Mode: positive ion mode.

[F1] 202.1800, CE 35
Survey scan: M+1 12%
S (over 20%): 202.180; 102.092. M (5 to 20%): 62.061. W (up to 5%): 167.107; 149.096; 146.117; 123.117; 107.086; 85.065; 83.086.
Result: C11H23NO2, seen as [M+H]+. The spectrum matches 4-Hydroxy-1-(2-hydroxyethyl)-2,2,6,6-tetramethylpiperidine, C1C(O)CC(C)(C)N(CCO)C1(C)C (MSI level 2). Isomers are not excluded. RT = 23.1 min.
Peaks: 202.180: precursor | 146.117: C7H16NO2+ (C4H8 lost) | 123.117: C9H15+ (C2H9NO2 lost) | 102.092: C5H12NO+ | 85.065: C5H9O+ | 83.086: C6H11+ | 62.061: C2H8NO+

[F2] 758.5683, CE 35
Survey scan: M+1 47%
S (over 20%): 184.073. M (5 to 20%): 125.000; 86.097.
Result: [M+H]+ of PC 34:2, C42H80NO8P. RT = 23.8 min.
Peaks: 184.073: C5H15NO4P+ | 125.000: C2H6O4P+ | 86.097: C5H12N+

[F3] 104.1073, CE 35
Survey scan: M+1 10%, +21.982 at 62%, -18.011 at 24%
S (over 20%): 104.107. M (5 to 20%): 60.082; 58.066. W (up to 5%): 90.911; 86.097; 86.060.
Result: Ion formula C5H14NO+; adduct and structure open. RT = 24.4 min.
Peaks: 104.107: precursor | 86.097: C5H12N+ (H2O lost) | 60.082: C3H10N+ (C2H4O lost) | 58.066: C3H8N+ (C2H6O lost)

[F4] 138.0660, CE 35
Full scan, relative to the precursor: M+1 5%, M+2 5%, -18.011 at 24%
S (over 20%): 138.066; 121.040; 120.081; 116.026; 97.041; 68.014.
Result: Ion formula C6H8N3O+; adduct and structure open. RT = 24.4 min.
Peaks: 138.066: precursor | 121.040: C6H5N2O+ (NH3 lost) | 97.041: C4H5N2O+ (C2H3N lost) | 68.014: C3H2NO+ (C3H6N2 lost)

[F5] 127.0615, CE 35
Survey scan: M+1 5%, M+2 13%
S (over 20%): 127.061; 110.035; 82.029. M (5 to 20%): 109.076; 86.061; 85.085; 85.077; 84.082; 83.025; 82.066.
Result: Likely formula C4H6N4O ([M+H]+, ion C4H7N4O+). RT = 25.0 min.
Candidates for C4H6N4O [M+H]+, with the chance of each: 5-Aminoimidazole-4-carboxamide, NC(=O)c1nc[nH]c1N (0.25) | something else (0.75)
Peaks: 127.061: precursor | 110.035: C4H4N3O+ (NH3 lost) | 83.025: C3H3N2O+ (CH4N2 lost)

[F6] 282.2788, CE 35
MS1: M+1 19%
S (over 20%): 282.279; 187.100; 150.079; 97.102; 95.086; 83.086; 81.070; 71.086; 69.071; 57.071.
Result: Ion formula C18H36NO+; adduct and structure open. RT = 26.1 min.
Peaks: 282.279: precursor | 97.102: C7H13+ | 95.086: C7H11+ | 83.086: C6H11+ | 81.070: C6H9+ | 71.086: C5H11+ | 69.071: C5H9+ | 57.071: C4H9+

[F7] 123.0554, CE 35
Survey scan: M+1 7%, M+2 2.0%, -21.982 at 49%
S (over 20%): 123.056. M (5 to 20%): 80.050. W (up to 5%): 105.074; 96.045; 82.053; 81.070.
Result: Likely formula C6H6N2O ([M+H]+, ion C6H7N2O+). RT = 26.2 min.
Candidates for C6H6N2O [M+H]+, with the chance of each: Nicotinamide, NC(=O)c1cccnc1 (0.30) | Isonicotinamide, NC(=O)c1ccncc1 (0.30) | something else (0.40)
Peaks: 123.056: precursor | 96.045: C5H6NO+ (HCN lost) | 80.050: C5H6N+ (HNCO lost)

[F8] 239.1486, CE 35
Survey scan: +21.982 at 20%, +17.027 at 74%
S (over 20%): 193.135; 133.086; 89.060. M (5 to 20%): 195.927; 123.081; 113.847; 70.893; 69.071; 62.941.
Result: Likely formula C10H22O6 ([M+H]+, ion C10H23O6+). RT = 26.6 min.
Candidates for C10H22O6 [M+H]+, with the chance of each: pentaethylene glycol, OCCOCCOCCOCCOCCO (0.30) | something else (0.70)
Peaks: 133.086: C6H13O3+ | 123.081: C8H11O+ | 89.060: C4H9O2+ | 69.071: C5H9+

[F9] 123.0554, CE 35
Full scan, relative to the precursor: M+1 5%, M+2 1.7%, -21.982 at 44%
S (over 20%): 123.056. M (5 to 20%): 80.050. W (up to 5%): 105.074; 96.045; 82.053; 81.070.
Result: Likely formula C6H6N2O ([M+H]+, ion C6H7N2O+). RT = 26.6 min.
Candidates for C6H6N2O [M+H]+, with the chance of each: Nicotinamide, NC(=O)c1cccnc1 (0.30) | Isonicotinamide, NC(=O)c1ccncc1 (0.30) | something else (0.40)
Peaks: 123.056: precursor | 96.045: C5H6NO+ (HCN lost) | 80.050: C5H6N+ (HNCO lost)

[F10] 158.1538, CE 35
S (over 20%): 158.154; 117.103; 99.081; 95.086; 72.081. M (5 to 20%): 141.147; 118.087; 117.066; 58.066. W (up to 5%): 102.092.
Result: Ion formula C9H20NO+; adduct and structure open. RT = 27.0 min.
Peaks: 158.154: precursor | 102.092: C5H12NO+ (C4H8 lost) | 99.081: C6H11O+ (C3H9N lost) | 95.086: C7H11+ (C2H9NO lost) | 72.081: C4H10N+ (C5H10O lost) | 58.066: C3H8N+

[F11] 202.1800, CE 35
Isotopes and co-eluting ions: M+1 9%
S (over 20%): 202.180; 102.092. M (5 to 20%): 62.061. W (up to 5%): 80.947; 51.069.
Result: Ion formula C11H24NO2+; adduct and structure open. RT = 27.1 min.
Peaks: 202.180: precursor | 102.092: C5H12NO+ | 62.061: C2H8NO+
